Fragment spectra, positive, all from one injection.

spec = Spectrum(id=1, selected_ion_mz=305.1365, z="1+", peaks=[(70.0661, 0.05, "C4H8N+"), (72.0818, 0.02, "C4H10N+"), (81.0708, 0.02, "C6H9+"), (84.0452, 0.02, "C4H6NO+"), (84.0817, 0.07, "C5H10N+"), (86.0973, 0.05, "C5H12N+"), (93.0707, 0.02, "C7H9+"), (95.0863, 0.02, "C7H11+"), (107.0862, 0.02, "C8H11+"), (110.0721, 0.03, "C5H8N3+"), (116.0713, 0.03, "C5H10NO2+"), (119.0861, 0.02, "C9H11+"), (121.1017, 0.02, "C9H13+"), (133.1019, 0.02), (145.1021, 0.02), (172.0399, 0.04, "C10H6NO2+"), (190.0507, 0.21, "C10H8NO3+"), (191.1077, 0.02), (209.1183, 0.06), (233.1185, 0.02), (287.1266, 0.31, "C13H15N6O2+"), (305.1364, 1.00, "C13H17N6O3+ precursor")])
Interpretation: Formula only (level 4): C13H16N6O3, [M+H]+. RT = 11.9 min

spec = Spectrum(id=2, selected_ion_mz=269.1499, z="1+", peaks=[(70.0661, 0.06, "C4H8N+"), (84.0816, 0.65, "C5H10N+"), (107.9943, 0.04), (109.0655, 0.04, "C7H9O+"), (110.0722, 0.06), (126.0919, 0.04, "C7H12NO+"), (127.0761, 0.05, "C7H11O2+"), (145.1017, 0.04, "C11H13+"), (177.0554, 0.04, "C10H9O3+"), (178.1232, 0.12, "C11H16NO+"), (187.1124, 0.07), (191.1072, 0.05, "C12H15O2+"), (205.1350, 0.62, "C12H17N2O+"), (215.1076, 0.06), (223.1450, 1.00, "C12H19N2O2+"), (223.1817, 0.04), (233.1173, 0.08), (241.1192, 0.07, "C11H17N2O4+"), (251.1256, 0.04)])
Interpretation: Composition C13H21N2O4+; not identified further. Class: Carboxylic acids and derivatives. RT = 11.9 min

spec = Spectrum(id=3, selected_ion_mz=245.1498, z="1+", peaks=[(86.0608, 0.24, "C4H8NO+"), (86.0971, 0.19, "C5H12N+"), (114.0555, 1.00, "C5H8NO2+"), (182.1181, 0.72, "C10H16NO2+"), (200.1289, 0.04, "C10H18NO3+"), (210.1132, 0.07, "C11H16NO3+"), (228.1236, 0.12, "C11H18NO4+")])
Interpretation: Likely formula C11H20N2O4 ([M+H]+, ion C11H21N2O4+). Class: Carboxylic acids and derivatives. RT = 11.9 min.
Possible structures for C11H20N2O4 [M+H]+ (probability): CC(C)CC(NC(=O)CCCC(N)=O)C(=O)O (in silico) (0.11); CCC(C)C(NC(=O)CCCC(N)=O)C(=O)O (in silico) (0.07); none of these (0.82)

spec = Spectrum(id=4, selected_ion_mz=228.1232, z="1+", peaks=[(69.0708, 0.10, "C5H9+"), (73.0294, 0.14, "C3H5O2+"), (86.0608, 0.09, "C4H8NO+"), (86.0973, 0.14, "C5H12N+"), (95.0499, 0.16, "C6H7O+"), (114.0556, 1.00, "C5H8NO2+"), (116.0713, 0.08, "C5H10NO2+"), (133.1017, 0.16, "C10H13+"), (140.0473, 0.09), (141.0506, 0.06), (153.0915, 0.06, "C9H13O2+"), (154.1230, 0.07, "C9H16NO+"), (155.0708, 0.28, "C8H11O3+"), (156.0742, 0.22), (181.0504, 0.17), (182.0539, 0.18), (182.1183, 0.50, "C10H16NO2+"), (200.1289, 0.09, "C10H18NO3+"), (209.0816, 0.06), (210.0820, 0.08), (210.1133, 0.27, "C11H16NO3+"), (228.1244, 0.17, "C11H18NO4+ precursor")])
Interpretation: Composition C11H18NO4+; not identified further. RT = 11.9 min

spec = Spectrum(id=5, selected_ion_mz=274.1288, z="1+", peaks=[(70.0661, 0.22, "C4H8N+"), (72.0817, 0.11, "C4H10N+"), (76.0401, 0.07, "C2H6NO2+"), (84.0817, 0.09, "C5H10N+"), (86.0972, 0.07, "C5H12N+"), (93.0707, 0.07, "C7H9+"), (97.0292, 0.07, "C5H5O2+"), (104.0535, 0.19), (116.0712, 1.00, "C5H10NO2+"), (135.0811, 0.07, "C9H11O+"), (153.0914, 0.07, "C9H13O2+"), (163.0760, 0.08, "C10H11O2+"), (181.0866, 0.10, "C10H13O3+"), (182.1183, 0.34, "C10H16NO2+"), (199.0973, 0.20, "C10H15O4+"), (200.1287, 0.10, "C10H18NO3+"), (210.0777, 0.08, "C10H12NO4+"), (210.1131, 0.29, "C11H16NO3+"), (228.1023, 0.10), (228.1238, 0.42, "C11H18NO4+"), (238.1089, 0.09, "C12H16NO4+"), (256.1193, 0.16, "C12H18NO5+")])
Interpretation: Likely formula C12H19NO6 ([M+H]+, ion C12H20NO6+). Class: Carboxylic acids and derivatives. RT = 11.9 min

spec = Spectrum(id=6, selected_ion_mz=506.1902, z="1+", peaks=[(70.0661, 0.08, "C4H8N+"), (84.0817, 0.05, "C5H10N+"), (86.0973, 0.11, "C5H12N+"), (88.0401, 0.11, "C3H6NO2+"), (89.0605, 0.12, "C4H9O2+"), (100.0401, 0.05, "C4H6NO2+"), (130.0657, 0.07, "C9H8N+"), (132.0815, 0.04, "C9H10N+"), (133.0864, 0.04, "C6H13O3+"), (159.0922, 1.00, "C10H11N2+"), (187.0875, 0.07, "C11H11N2O+"), (274.1198, 0.06, "C14H16N3O3+"), (275.1034, 0.09, "C14H15N2O4+"), (284.1046, 0.05, "C15H14N3O3+")])
Interpretation: Likely formula C22H27N5O9 ([M+H]+, ion C22H28N5O9+). Class: Polypeptides. RT = 12.0 min

spec = Spectrum(id=7, selected_ion_mz=206.0453, z="1+", peaks=[(81.0708, 0.03), (87.0449, 0.04), (95.0864, 0.04), (123.1175, 0.10), (124.1209, 0.03), (164.0711, 0.04), (178.0506, 0.72, "C9H8NO3+"), (188.0351, 0.11, "C10H6NO3+"), (188.0713, 0.04), (206.0456, 1.00, "C10H8NO4+ precursor")])
Interpretation: Likely formula C10H7NO4 ([M+H]+, ion C10H8NO4+). RT = 12.0 min

spec = Spectrum(id=8, selected_ion_mz=275.1606, z="1+", peaks=[(60.0454, 0.30, "C2H6NO+"), (70.0661, 0.07, "C4H8N+"), (71.0501, 0.05, "C4H7O+"), (72.0817, 0.39, "C4H10N+"), (84.0816, 0.33, "C5H10N+"), (86.0974, 0.06, "C5H12N+"), (95.0863, 0.10, "C7H11+"), (97.0656, 0.05, "C6H9O+"), (102.0921, 0.17, "C5H12NO+"), (116.0713, 0.16, "C5H10NO2+"), (118.0869, 0.47, "C5H12NO2+"), (121.1019, 0.05, "C9H13+"), (130.0665, 0.06, "C9H8N+"), (130.0868, 1.00, "C6H12NO2+"), (137.1331, 0.11, "C10H17+"), (158.0817, 0.21, "C7H12NO3+"), (172.1127, 0.76), (221.1542, 0.04), (229.1343, 0.68), (240.1596, 0.05), (257.1289, 0.37), (257.1524, 0.05)])
Interpretation: Likely formula C12H22N2O5 ([M+H]+, ion C12H23N2O5+). Class: Carboxylic acids and derivatives. RT = 12.1 min.
Possible structures for C12H22N2O5 [M+H]+ (probability): CCCC(=O)NC(CO)C(=O)NC(C(=O)O)C(C)C (0.35); CC(C)C(=O)NC(CO)C(=O)NC(C(=O)O)C(C)C (in silico) (0.05); none of these (0.60)

spec = Spectrum(id=9, selected_ion_mz=353.2443, z="1+", peaks=[(70.0661, 0.13, "C4H8N+"), (72.0817, 0.06, "C4H10N+"), (84.0816, 0.26, "C5H10N+"), (86.0972, 0.16, "C5H12N+"), (110.0719, 0.09), (116.0712, 0.07, "C5H10NO2+"), (120.0814, 0.07, "C8H10N+"), (130.0868, 0.25, "C6H12NO2+"), (132.1024, 0.03, "C6H14NO2+"), (134.0968, 0.05, "C9H12N+"), (140.0346, 0.09, "C6H6NO3+"), (159.0923, 0.04, "C10H11N2+"), (188.0715, 0.03, "C11H10NO2+"), (206.1546, 0.06, "C13H20NO+"), (224.1652, 0.10, "C13H22NO2+"), (272.2015, 0.07, "C18H26NO+"), (289.1498, 0.04), (290.2124, 0.17, "C18H28NO2+"), (307.1620, 0.04), (308.2243, 0.06, "C18H30NO3+"), (335.2340, 0.37, "C19H31N2O3+"), (353.2446, 1.00, "C19H33N2O4+ precursor")])
Interpretation: Formula C19H32N2O4 ([M+H]+), rings plus double bonds: 5. No structure assigned. RT = 12.1 min

spec = Spectrum(id=10, selected_ion_mz=415.1877, z="1+", peaks=[(70.0661, 0.96, "C4H8N+"), (72.0817, 1.00, "C4H10N+"), (84.0816, 0.24, "C5H10N+"), (86.0973, 0.51, "C5H12N+"), (89.1082, 0.11, "C4H13N2+"), (91.0550, 0.09, "C7H7+"), (110.0720, 0.14), (114.0669, 0.12), (116.0712, 0.19, "C5H10NO2+"), (120.0814, 0.08, "C8H10N+"), (143.1185, 0.08, "C7H15N2O+"), (165.0553, 0.20, "C9H9O3+"), (170.0606, 0.12, "C11H8NO+"), (181.0502, 0.26, "C9H9O4+"), (229.1554, 0.09, "C11H21N2O3+"), (237.0918, 0.09, "C16H13O2+"), (252.1478, 0.15, "C13H20N2O3+•"), (324.1607, 0.16, "C20H22NO3+"), (341.1872, 0.23, "C20H25N2O3+"), (354.1711, 0.09, "C21H24NO4+"), (398.1614, 0.41, "C22H24NO6+"), (415.1864, 0.21, "C22H27N2O6+ precursor")])
Interpretation: Ion formula probably C22H27N2O6+. Another ion of the same compound would help confirm this. RT = 12.1 min

spec = Spectrum(id=11, selected_ion_mz=203.1280, z="1+", peaks=[(57.0345, 0.15, "C3H5O+"), (67.0552, 0.09, "C5H7+"), (69.0708, 0.11, "C5H9+"), (71.0501, 0.19, "C4H7O+"), (79.0551, 0.26, "C6H7+"), (81.0707, 0.13, "C6H9+"), (85.0655, 0.05, "C5H9O+"), (93.0706, 0.31, "C7H9+"), (95.0498, 0.06, "C6H7O+"), (95.0863, 0.06, "C7H11+"), (97.0655, 0.25, "C6H9O+"), (99.0448, 0.06, "C5H7O2+"), (105.0706, 0.16), (107.0862, 1.00, "C8H11+"), (121.1017, 0.55), (123.0810, 0.06, "C8H11O+"), (125.0602, 0.07, "C7H9O2+"), (125.0966, 0.08, "C8H13O+"), (131.0860, 0.13), (139.1121, 0.09), (149.0966, 0.65, "C10H13O+"), (167.1073, 0.24, "C10H15O2+")])
Interpretation: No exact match. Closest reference: 10-Hydroxydecanoic acid, O=C(O)CCCCCCCCCO ([M+H]+ 189.1485), shifted by +13.9793 (+O -H2). 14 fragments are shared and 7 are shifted. Likely C10H18O4, observed as [M+H]+. The scaffold is a hypothesis. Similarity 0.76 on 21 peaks. RT = 12.2 min

spec = Spectrum(id=12, selected_ion_mz=227.1280, z="1+", peaks=[(85.0656, 0.19, "C5H9O+"), (119.0862, 0.07, "C9H11+"), (121.1017, 1.00, "C9H13+"), (131.0860, 0.14, "C10H11+"), (135.1173, 0.04, "C10H15+"), (145.1017, 0.09, "C11H13+"), (149.0966, 0.17, "C10H13O+"), (163.1122, 0.26, "C11H15O+"), (167.1072, 0.09, "C10H15O2+"), (181.1228, 0.10, "C11H17O2+"), (191.1073, 0.32, "C12H15O2+"), (209.1179, 0.12, "C12H17O3+"), (227.1275, 0.05, "C12H19O4+ precursor")])
Interpretation: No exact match. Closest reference: 2-Methyl-3-methoxy-4-phenylbutyric acid, COC(Cc1ccccc1)C(C)C(=O)O ([M+H]+ 209.1172), shifted by +18.0106 (+H2O). (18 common, 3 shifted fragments) Ion formula C12H19O4+. Reads as water added: a hydrated form, or a less dehydrated ion of the same compound. The scaffold is a hypothesis. RT = 12.3 min

spec = Spectrum(id=13, selected_ion_mz=155.0704, z="1+", peaks=[(67.0552, 0.41, "C5H7+"), (71.0501, 0.08, "C4H7O+"), (79.0551, 0.14, "C6H7+"), (81.0707, 0.96, "C6H9+"), (83.0500, 0.10, "C5H7O+"), (85.0292, 0.09, "C4H5O2+"), (85.0657, 0.11, "C5H9O+"), (91.0550, 0.15, "C7H7+"), (93.0706, 0.24, "C7H9+"), (95.0500, 0.12, "C6H7O+"), (95.0863, 1.00), (97.0655, 0.41, "C6H9O+"), (109.0655, 0.91, "C7H9O+"), (109.1018, 0.60), (110.0723, 0.06), (111.0447, 0.39, "C6H7O2+"), (119.0498, 0.08), (119.0861, 0.09), (127.0760, 0.13, "C7H11O2+"), (137.0602, 0.63, "C8H9O2+"), (137.0965, 0.24), (155.0709, 0.17, "C8H11O3+ precursor")])
Interpretation: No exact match. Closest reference: 2-(hydroxymethyl)benzoic acid, O=C(O)c1ccccc1CO ([M+H]+ 153.0546), shifted by +2.0157 (+H2). 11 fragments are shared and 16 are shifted. That gives C8H10O3 ([M+H]+). Probably two more hydrogens (a reduced form); the site is not known. The link is tentative. RT = 12.3 min

spec = Spectrum(id=14, selected_ion_mz=281.0924, z="1+", peaks=[(70.0661, 0.01), (82.0660, 0.01), (84.0817, 0.07), (86.0972, 0.02), (107.0862, 0.01), (110.0722, 0.01), (120.0816, 0.01), (130.0657, 0.10, "C9H8N+"), (150.0272, 0.01), (152.0711, 0.04), (167.1071, 0.01), (177.0554, 0.03, "C10H9O3+"), (178.0588, 0.03), (217.1238, 0.01), (217.1709, 0.06), (235.0875, 0.04, "C15H11N2O+"), (235.1814, 0.05), (237.1031, 0.10, "C15H13N2O+"), (245.1174, 0.01), (253.0982, 0.03, "C15H13N2O2+"), (263.0817, 0.02), (281.0931, 1.00, "C16H13N2O3+ precursor")])
Interpretation: C16H13N2O3+ fits the precursor and fragments; [M+H]+ of C16H12N2O3. Structure not assigned. RT = 12.3 min

spec = Spectrum(id=15, selected_ion_mz=289.1761, z="1+", peaks=[(61.0406, 0.07), (71.0500, 0.08, "C4H7O+"), (72.0817, 0.32, "C4H10N+"), (74.0609, 1.00, "C3H8NO+"), (81.0344, 0.08, "C5H5O+"), (81.0708, 0.09, "C6H9+"), (83.0864, 0.07, "C6H11+"), (84.0816, 0.06, "C5H10N+"), (86.0973, 0.08, "C5H12N+"), (95.0863, 0.07, "C7H11+"), (118.0869, 0.29, "C5H12NO2+"), (133.1017, 0.07, "C10H13+"), (144.1024, 0.49, "C7H14NO2+"), (147.1173, 0.08, "C11H15+"), (157.0764, 0.07, "C10H9N2+"), (172.0975, 0.21, "C8H14NO3+"), (175.1122, 0.10, "C12H15O+"), (193.1232, 0.31, "C12H17O2+"), (203.0825, 0.14), (211.1336, 0.40, "C12H19O3+"), (225.0667, 0.18), (271.0718, 0.15)])
Interpretation: Ion formula probably C13H25N2O5+. Class: Carboxylic acids and derivatives. RT = 12.4 min

spec = Spectrum(id=16, selected_ion_mz=307.1115, z="1+", peaks=[(81.0707, 0.05, "C6H9+"), (84.0816, 0.04, "C5H10N+"), (88.0401, 1.00, "C3H6NO2+"), (130.0657, 0.06, "C9H8N+"), (133.0323, 0.12, "C5H9O2S+"), (156.0813, 0.32, "C11H10N+"), (162.0588, 0.47, "C6H12NO2S+"), (204.0849, 0.12, "C12H14NS+"), (213.1029, 0.70, "C13H13N2O+"), (243.0960, 0.09, "C14H15N2S+"), (253.1960, 0.09), (261.1068, 0.11, "C14H17N2OS+"), (271.2066, 0.09), (289.1015, 0.26, "C15H17N2O2S+"), (307.1122, 0.12, "C15H19N2O3S+ precursor")])
Interpretation: Ion formula probably C15H19N2O3S+. RT = 12.5 min

spec = Spectrum(id=17, selected_ion_mz=381.1667, z="1+", peaks=[(121.0402, 0.05, "C6H5N2O+"), (139.0506, 0.04, "C6H7N2O2+"), (317.1140, 0.06, "C16H17N2O5+"), (327.1349, 0.13, "C18H19N2O4+"), (345.1455, 0.70, "C18H21N2O5+"), (363.1559, 1.00, "C18H23N2O6+"), (381.1661, 0.27, "C18H25N2O7+ precursor")])
Interpretation: C18H25N2O7+ fits the precursor and fragments; [M+H]+ of C18H24N2O7. Structure not assigned. RT = 12.5 min

spec = Spectrum(id=18, selected_ion_mz=296.1498, z="1+", peaks=[(85.0292, 0.06, "C4H5O2+"), (100.0764, 1.00, "C5H10NO+"), (101.0603, 0.05, "C5H9O2+"), (118.0868, 0.10, "C5H12NO2+"), (120.0813, 0.31, "C8H10N+"), (137.0601, 0.26, "C8H9O2+"), (166.0867, 0.10, "C9H12NO2+"), (179.0708, 0.07, "C10H11O3+")])
Interpretation: Ion formula probably C15H22NO5+. RT = 12.5 min

spec = Spectrum(id=19, selected_ion_mz=482.2872, z="1+", peaks=[(70.0661, 0.06, "C4H8N+"), (72.0817, 0.04, "C4H10N+"), (84.0816, 0.03, "C5H10N+"), (86.0973, 0.04, "C5H12N+"), (110.0720, 0.07, "C5H8N3+"), (116.0712, 0.04, "C5H10NO2+"), (120.0815, 0.02, "C8H10N+"), (136.0762, 0.03, "C8H10NO+"), (156.0774, 0.12, "C6H10N3O2+"), (165.0915, 0.02, "C10H13O2+"), (179.1073, 0.04, "C11H15O2+"), (182.0819, 0.03, "C9H12NO3+"), (213.1242, 0.07, "C10H17N2O3+"), (225.1127, 0.03, "C12H17O4+"), (240.1208, 0.05, "C7H18N3O6+"), (265.1059, 0.03), (358.1535, 0.06), (418.2711, 0.03, "C23H36N3O4+"), (436.2821, 0.14, "C23H38N3O5+"), (438.2987, 0.02, "C23H40N3O5+"), (464.2791, 0.14, "C24H38N3O6+"), (482.2885, 1.00, "C24H40N3O7+ precursor")])
Interpretation: Composition C24H40N3O7+; not identified further. RT = 12.7 min

spec = Spectrum(id=20, selected_ion_mz=286.2379, z="1+", peaks=[(60.0454, 0.07, "C2H6NO+"), (70.0661, 0.05, "C4H8N+"), (81.0707, 0.02, "C6H9+"), (83.0863, 0.02, "C6H11+"), (84.0816, 0.04, "C5H10N+"), (95.0861, 0.03, "C7H11+"), (97.0656, 0.02, "C6H9O+"), (106.0506, 0.03, "C3H8NO3+"), (109.1019, 0.03, "C8H13+"), (110.0719, 0.08), (116.0712, 0.07, "C5H10NO2+"), (123.0810, 0.02, "C8H11O+"), (144.0812, 0.11), (156.0774, 0.03), (169.0979, 0.03), (175.0508, 0.02), (250.1442, 0.03), (250.2172, 0.03, "C16H28NO+"), (268.1557, 0.03), (268.2280, 0.42, "C16H30NO2+"), (269.2311, 0.02), (286.2385, 1.00, "C16H32NO3+ precursor")])
Interpretation: Ion formula probably C16H32NO3+. RT = 12.7 min

spec = Spectrum(id=21, selected_ion_mz=161.1328, z="1+", peaks=[(55.0553, 0.05, "C4H7+"), (87.0448, 0.05), (91.0550, 0.09, "C7H7+"), (97.1019, 0.05, "C7H13+"), (101.0604, 0.08), (105.0706, 0.15, "C8H9+"), (117.0705, 0.07, "C9H9+"), (119.0861, 1.00, "C9H11+"), (129.0554, 0.05), (133.0654, 0.12), (133.1017, 0.14, "C10H13+"), (161.1331, 0.27, "C12H17+ precursor")])
Interpretation: Composition C12H17+; not identified further. RT = 12.8 min.
Possible structures for C12H18O [M+H-H2O]+ (probability): Propofol, CC(C)c1cccc(C(C)C)c1O (0.34); p-Hydroxydiisopropylbenzene, CC(C)c1ccc(C(C)(C)O)cc1 (0.04); none of these (0.62)

spec = Spectrum(id=22, selected_ion_mz=312.1193, z="1+", peaks=[(70.0661, 0.09, "C4H8N+"), (72.0817, 0.03, "C4H10N+"), (84.0452, 0.04, "C4H6NO+"), (84.0817, 0.05, "C5H10N+"), (95.0862, 0.03, "C7H11+"), (110.0721, 0.04, "C5H8N3+"), (116.0712, 0.06, "C5H10NO2+"), (137.0714, 0.13, "C7H9N2O+"), (148.1122, 0.04, "C10H14N+"), (155.0820, 0.09, "C7H11N2O2+"), (165.0664, 0.67, "C8H9N2O2+"), (182.0931, 0.06, "C8H12N3O2+"), (183.0771, 0.38, "C8H11N2O3+"), (208.0967, 0.05), (220.1094, 0.04, "C11H14N3O2+"), (238.1197, 0.07, "C11H16N3O3+"), (248.1043, 0.10, "C12H14N3O3+"), (249.1266, 0.03), (266.1146, 0.68, "C12H16N3O4+"), (294.1095, 0.50, "C13H16N3O5+"), (294.1721, 0.05), (312.1202, 1.00, "C13H18N3O6+ precursor")])
Interpretation: Best formula C13H17N3O6 as [M+H]+; not identified further. RT = 13.0 min

spec = Spectrum(id=23, selected_ion_mz=367.1621, z="1+", peaks=[(147.0922, 0.04, "C9H11N2+"), (191.0822, 0.29, "C10H11N2O2+"), (216.0775, 0.17, "C11H10N3O2+"), (263.1400, 0.10, "C14H19N2O3+"), (289.1192, 0.05, "C15H17N2O4+"), (307.1298, 1.00, "C15H19N2O5+"), (350.1356, 0.88, "C16H20N3O6+")])
Interpretation: Likely formula C16H19N3O6 ([M+NH4]+, ion C16H23N4O6+). RT = 13.1 min

spec = Spectrum(id=24, selected_ion_mz=390.2859, z="1+", peaks=[(86.0609, 0.14, "C4H8NO+"), (104.0713, 1.00, "C4H10NO2+"), (156.1389, 0.05, "C9H18NO+"), (174.1496, 0.14, "C9H20NO2+"), (204.1603, 0.07, "C10H22NO3+")])
Interpretation: Ion formula probably C20H40NO6+. Another ion of the same compound would help confirm this. RT = 13.1 min

spec = Spectrum(id=25, selected_ion_mz=278.1025, z="1+", peaks=[(60.0454, 0.11, "C2H6NO+"), (75.0272, 0.11), (81.0709, 0.12, "C6H9+"), (93.0707, 0.10, "C7H9+"), (95.0863, 0.19, "C7H11+"), (109.1018, 0.12, "C8H13+"), (110.0720, 0.15), (117.0705, 0.12, "C9H9+"), (121.1018, 0.10, "C9H13+"), (129.0704, 0.29, "C10H9+"), (131.0862, 0.19, "C10H11+"), (145.0322, 0.09), (149.0239, 0.22, "C8H5O3+"), (157.0654, 0.93, "C11H9O+"), (163.1485, 0.11), (175.0761, 0.11, "C11H11O2+"), (185.0605, 1.00, "C12H9O2+"), (186.0550, 0.22, "C11H8NO2+"), (186.0917, 0.12, "C12H12NO+"), (187.1489, 0.09), (214.0872, 0.15, "C13H12NO2+"), (232.0971, 0.13, "C13H14NO3+")])
Interpretation: Likely formula C14H15NO5 ([M+H]+, ion C14H16NO5+). Class: Carboxylic acids and derivatives. RT = 13.2 min

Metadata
Source given for the study: C57BL/6
MS platform: Q-Exactive
Study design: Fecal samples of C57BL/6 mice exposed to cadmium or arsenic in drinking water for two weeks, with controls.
Sample metadata: method: nanoLC Q-Exactive positive DDA
Title: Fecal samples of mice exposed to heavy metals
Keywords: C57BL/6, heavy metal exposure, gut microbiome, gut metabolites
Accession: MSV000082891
